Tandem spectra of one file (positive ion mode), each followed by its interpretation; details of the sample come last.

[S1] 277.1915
strong (>30%): 100.039 [C4H6NO2+] 184.134 [C10H18NO2+]
medium (5-30%): 85.101 [C6H13+] 95.086 [C7H11+] 176.071 [C10H10NO2+] 217.124 245.118 259.133 259.170 263.132
Annotation: C16H25N2O2+; most likely C16H24N2O2 as [M+H]+. No structure assigned. Class: Benzene and substituted derivatives. It comes off at 8.2 min.
Candidates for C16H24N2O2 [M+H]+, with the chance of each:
N-hexyl-N'-phenylbutanediamide, CCCCCCNC(=O)CCC(=O)Nc1ccccc1 33%
not listed 67%

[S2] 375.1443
strong (>30%): 227.071 [C14H11O3+] 269.081 [C16H13O4+]
medium (5-30%): 311.092 [C18H15O5+]
weak (<5%): 95.086 241.087 265.087 [C17H13O3+] 283.097 293.082 301.108 343.119
Annotation: C20H23O7+; most likely C20H22O7 as [M+H]+. No structure assigned. It comes off at 8.4 min.

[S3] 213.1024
strong (>30%): 94.065 [C6H8N+ from *Nc1ccccc1] 213.104 [precursor]
medium (5-30%): 93.070 [C7H9+] 107.086 121.101 135.117 153.128 195.139
weak (<5%): 99.081 109.101
Annotation: [M+H]+ of C13H12N2O: 1,3-Diphenylurea, O=C(Nc1ccccc1)Nc1ccccc1. It comes off at 8.3 min.
Candidates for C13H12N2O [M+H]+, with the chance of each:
1,3-Diphenylurea, O=C(Nc1ccccc1)Nc1ccccc1 99%
not listed 1%

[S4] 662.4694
strong (>30%): 89.060 [C4H9O2+] 103.076 [C5H11O2+] 133.086 159.138 [C9H19O2+]
medium (5-30%): 87.044 [C4H7O2+] 115.112 [C7H15O+] 117.091 [C6H13O2+] 131.107 [C7H15O2+] 177.112 [C8H17O4+]
weak (<5%): 131.071 [C6H11O3+]
Annotation: C31H68NO13+; most likely C31H64O13 as [M+NH4]+. No structure assigned. Class: Organooxygen compounds. It comes off at 8.2 min.

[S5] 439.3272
strong (>30%): 89.060 [C4H9O2+] 103.076 [C5H11O2+] 159.138 [C9H19O2+]
medium (5-30%): 87.044 [C4H7O2+] 87.081 [C5H11O+] 101.060 [C5H9O2+] 115.112 [C7H15O+] 131.107 [C7H15O2+] 147.102 [C7H15O3+] 227.179 [C17H23+]
Annotation: C22H47O8+; most likely C22H46O8 as [M+H]+. No structure assigned. Class: Organooxygen compounds. It comes off at 8.7 min.
Candidates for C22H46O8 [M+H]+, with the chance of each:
CCCCOCCOCCOCCOCCOCCOCCOCCOCCCC 10%
not listed 90%

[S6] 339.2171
strong (>30%): 81.070 [C6H9+] 93.070 [C7H9+] 95.086 [C7H11+] 107.086 [C8H11+] 109.101 [C8H13+] 119.086 [C9H11+] 121.101 [C9H13+] 133.101 159.117 [C12H15+] 289.180 [C18H25O3+]
Annotation: C19H31O5+; most likely C19H30O5 as [M+H]+. No structure assigned. It comes off at 9.1 min.

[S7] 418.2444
strong (>30%): 117.055 [C5H9O3+] 135.081 [C9H11O+]
medium (5-30%): 87.044 [C4H7O2+] 107.086 [C8H11+] 161.081 [C7H13O4+] 161.096 [C11H13O+] 179.107 [C11H15O2+] 223.133 [C13H19O3+]
weak (<5%): 149.096 418.244 [precursor]
Annotation: Composition C20H36NO8+; not identified further. This ion alone may not settle the call. It comes off at 8.7 min.

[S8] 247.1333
strong (>30%): 169.101 [C13H13+] 187.112 [C13H15O+] 211.112 [C15H15O+] 215.107 [C14H15O2+] 229.123 [C15H17O2+] 247.133 [precursor]
medium (5-30%): 145.101 [C11H13+] 173.096 [C12H13O+] 183.117 [C14H15+] 201.128 [C14H17O+]
Annotation: Composition C15H19O3+; not identified further. It comes off at 8.6 min.

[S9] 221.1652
strong (>30%): 94.065 [C6H8N+] 137.071 [C7H9N2O+] 221.166 [precursor]
medium (5-30%): 105.070 [C8H9+] 119.086 [C9H11+] 133.101 147.117 [C11H15+] 161.096 [C11H13O+] 161.133 [C12H17+] 175.148
Annotation: C13H21N2O+; most likely C13H20N2O as [M+H]+. No structure assigned. Class: Benzene and substituted derivatives. It comes off at 9.1 min.

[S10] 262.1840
strong (>30%): 135.117 [C10H15+] 143.089 [C8H15S+] 153.128 [C10H17O+] 185.154 [C11H21O2+] 245.158 [C13H25O2S+]
medium (5-30%): 93.070 [C7H9+] 95.086 [C7H11+] 97.065 [C6H9O+] 107.086 [C8H11+] 185.100 [C10H17OS+]
Annotation: Level 4: C13H27NO2S | [M+H]+. It comes off at 8.4 min.

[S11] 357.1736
strong (>30%): 145.101 [C11H13+] 171.011 [C7H7O3S+] 185.027 [C8H9O3S+] 199.043 [C9H11O3S+] 213.058 [C10H13O3S+] 226.172 [C17H22+•] 343.158 [C17H27O5S+]
medium (5-30%): 81.070 [C6H9+] 95.086 [C7H11+] 131.086 [C10H11+]
Annotation: C18H29O5S+; most likely C18H28O5S as [M+H]+. No structure assigned. It comes off at 8.7 min.

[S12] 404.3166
strong (>30%): 81.070 [C6H9+] 107.086 [C8H11+] 147.117 [C11H15+] 227.144 245.154 [C16H21O2+] 309.258 [C23H33+] 337.253 [C24H33O+] 355.264 [C24H35O2+] 369.279 [C25H37O2+] 404.318 [precursor]
Annotation: Composition C25H42NO3+; not identified further. Class: Steroids and steroid derivatives. It comes off at 8.6 min.

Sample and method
Source given for the study: environmental samples
Mass spectrometer: Q Exactive
Study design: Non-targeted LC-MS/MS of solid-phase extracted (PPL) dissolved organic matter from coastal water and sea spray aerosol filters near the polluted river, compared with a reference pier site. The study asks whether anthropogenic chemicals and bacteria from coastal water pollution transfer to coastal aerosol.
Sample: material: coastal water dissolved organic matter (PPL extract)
Study: IB Spray-Bio-DOM 2019 - Non-targted Metabolomics from Seaspray-Aerosol and River and Ocean DOM
Tags: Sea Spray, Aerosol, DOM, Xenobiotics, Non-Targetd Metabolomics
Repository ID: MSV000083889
